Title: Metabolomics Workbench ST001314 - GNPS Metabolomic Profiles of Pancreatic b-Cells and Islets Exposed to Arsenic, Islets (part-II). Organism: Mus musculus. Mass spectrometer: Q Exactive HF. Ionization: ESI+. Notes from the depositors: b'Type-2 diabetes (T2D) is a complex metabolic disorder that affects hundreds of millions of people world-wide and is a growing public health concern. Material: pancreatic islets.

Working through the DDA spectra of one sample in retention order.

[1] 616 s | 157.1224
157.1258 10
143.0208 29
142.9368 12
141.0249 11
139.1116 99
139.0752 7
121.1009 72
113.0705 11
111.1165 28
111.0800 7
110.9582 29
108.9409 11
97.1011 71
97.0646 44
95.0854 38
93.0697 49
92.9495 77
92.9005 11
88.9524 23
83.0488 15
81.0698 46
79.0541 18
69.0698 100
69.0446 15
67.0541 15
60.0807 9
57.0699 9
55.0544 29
Likely formula C9H16O2 ([M+H]+, ion C9H17O2+). Confidence 0.94.
Fragment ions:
  55.0544 C4H7+
  57.0699 C4H9+
  67.0541 C5H7+ loss of C4H10O2
  69.0698 C5H9+ loss of C4H8O2
  79.0541 C6H7+ loss of C3H10O2
  81.0698 C6H9+ loss of C3H8O2
  83.0488 C5H7O+ loss of C4H10O
  93.0697 C7H9+ loss of C2H8O2
  95.0854 C7H11+ loss of C2H6O2
  97.0646 C6H9O+ loss of C3H8O
  97.1011 C7H13+ loss of C2H4O2
  111.0800 C7H11O+ loss of C2H6O
  111.1165 C8H15+ loss of CH2O2
  121.1009 C9H13+ loss of 2 H2O
  139.1116 C9H15O+ loss of H2O
Chance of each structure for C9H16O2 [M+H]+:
  Delta-nonalactone, CCCCC1CCCC(=O)O1 19%
  -Nonanolactone, CCCCCC1CCC(=O)O1 5%
  8-ethyloxocan-2-one, CCC1CCCCCC(=O)O1 5%
  3-Methyl-4-octanolide, CCCCC1OC(=O)CC1C 3%
  not listed 68%

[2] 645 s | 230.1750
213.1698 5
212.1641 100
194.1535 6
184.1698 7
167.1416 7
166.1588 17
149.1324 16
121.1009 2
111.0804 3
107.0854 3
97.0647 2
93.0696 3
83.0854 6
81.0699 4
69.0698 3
Likely formula C12H23NO3 ([M+H]+, ion C12H24NO3+). Class: Fatty Acyls. Confidence 0.98.
Fragment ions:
  83.0854 C6H11+
  149.1324 C11H17+ loss of CH7NO3
  166.1588 C11H20N+ loss of CH2O2 + H2O
  184.1698 C11H22NO+ loss of CH2O2
  194.1535 C12H20NO+ loss of 2 H2O
  212.1641 C12H22NO2+ loss of H2O
Chance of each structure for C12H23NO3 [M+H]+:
  12-amino-12-oxododecanoic acid, NC(=O)CCCCCCCCCCC(=O)O (in silico) 21%
  not listed 79%

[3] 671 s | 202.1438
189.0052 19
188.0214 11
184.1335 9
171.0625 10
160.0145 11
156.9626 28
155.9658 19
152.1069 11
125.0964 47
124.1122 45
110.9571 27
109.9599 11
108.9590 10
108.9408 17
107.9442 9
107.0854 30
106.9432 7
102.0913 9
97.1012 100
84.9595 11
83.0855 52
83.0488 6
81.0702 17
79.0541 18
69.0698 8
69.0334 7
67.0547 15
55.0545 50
Composition C10H20NO3+; not identified further. Confidence 0.99.
Fragment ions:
  55.0545 C4H7+
  67.0547 C5H7+
  69.0334 C4H5O+
  69.0698 C5H9+
  79.0541 C6H7+
  81.0702 C6H9+
  83.0488 C5H7O+
  83.0855 C6H11+
  97.1012 C7H13+
  102.0913 C5H12NO+
  107.0854 C8H11+ loss of C2H9NO3
  124.1122 C8H14N+ loss of C2H6O3
  125.0964 C8H13O+ loss of C2H7NO2
  152.1069 C9H14NO+ loss of CH6O2
  184.1335 C10H18NO2+ loss of H2O

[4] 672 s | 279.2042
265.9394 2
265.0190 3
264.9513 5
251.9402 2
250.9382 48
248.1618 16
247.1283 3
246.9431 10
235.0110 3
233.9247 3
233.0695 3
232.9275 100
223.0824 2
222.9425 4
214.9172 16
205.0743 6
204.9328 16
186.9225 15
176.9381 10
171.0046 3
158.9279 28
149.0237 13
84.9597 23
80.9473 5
No annotation.

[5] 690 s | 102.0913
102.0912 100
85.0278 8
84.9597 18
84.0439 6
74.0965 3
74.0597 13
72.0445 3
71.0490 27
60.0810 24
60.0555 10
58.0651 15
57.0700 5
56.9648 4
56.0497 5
Composition C5H12NO+; not identified further. Confidence 1.00.
Fragment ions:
  56.0497 C3H6N+ loss of C2H6O
  57.0700 C4H9+ loss of CH3NO
  58.0651 C3H8N+ loss of C2H4O
  60.0810 C3H10N+ loss of C2H2O
  71.0490 C4H7O+ loss of CH5N
  72.0445 C3H6NO+ loss of C2H6
  74.0597 C3H8NO+ loss of C2H4
  74.0965 C4H12N+ loss of CO
  102.0912 precursor

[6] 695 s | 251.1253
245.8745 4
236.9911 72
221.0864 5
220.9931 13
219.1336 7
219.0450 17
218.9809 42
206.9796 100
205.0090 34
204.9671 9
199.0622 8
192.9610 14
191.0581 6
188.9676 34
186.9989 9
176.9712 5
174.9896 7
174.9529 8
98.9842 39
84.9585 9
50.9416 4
No annotation.

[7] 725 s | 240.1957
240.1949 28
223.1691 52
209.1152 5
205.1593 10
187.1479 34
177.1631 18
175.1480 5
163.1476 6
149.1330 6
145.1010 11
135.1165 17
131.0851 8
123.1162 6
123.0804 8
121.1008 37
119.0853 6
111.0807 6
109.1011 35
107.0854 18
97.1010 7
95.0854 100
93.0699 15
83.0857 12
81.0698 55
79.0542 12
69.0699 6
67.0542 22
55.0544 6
Composition C14H26NO2+; not identified further. Confidence 0.99.
Fragment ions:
  55.0544 C4H7+
  67.0542 C5H7+
  69.0699 C5H9+
  79.0542 C6H7+
  81.0698 C6H9+
  83.0857 C6H11+
  93.0699 C7H9+
  95.0854 C7H11+
  97.1010 C7H13+
  107.0854 C8H11+
  109.1011 C8H13+
  111.0807 C7H11O+
  119.0853 C9H11+
  121.1008 C9H13+
  123.0804 C8H11O+
  123.1162 C9H15+
  131.0851 C10H11+
  135.1165 C10H15+
  145.1010 C11H13+ loss of C3H13NO2
  149.1330 C11H17+ loss of C3H9NO2
  163.1476 C12H19+ loss of C2H7NO2
  175.1480 C13H19+ loss of CH7NO2
  177.1631 C13H21+ loss of CH5NO2
  187.1479 C14H19+ loss of 2 H2O + NH3
  205.1593 C14H21O+ loss of H2O + NH3
  223.1691 C14H23O2+ loss of NH3
  240.1949 precursor

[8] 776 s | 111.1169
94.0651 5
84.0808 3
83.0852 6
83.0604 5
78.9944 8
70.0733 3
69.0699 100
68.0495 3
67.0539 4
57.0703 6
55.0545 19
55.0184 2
Composition C8H15+; not identified further. Confidence 1.00.
Fragment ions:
  55.0545 C4H7+ loss of C4H8
  57.0703 C4H9+ loss of C4H6
  69.0699 C5H9+ loss of C3H6
  83.0852 C6H11+ loss of C2H4
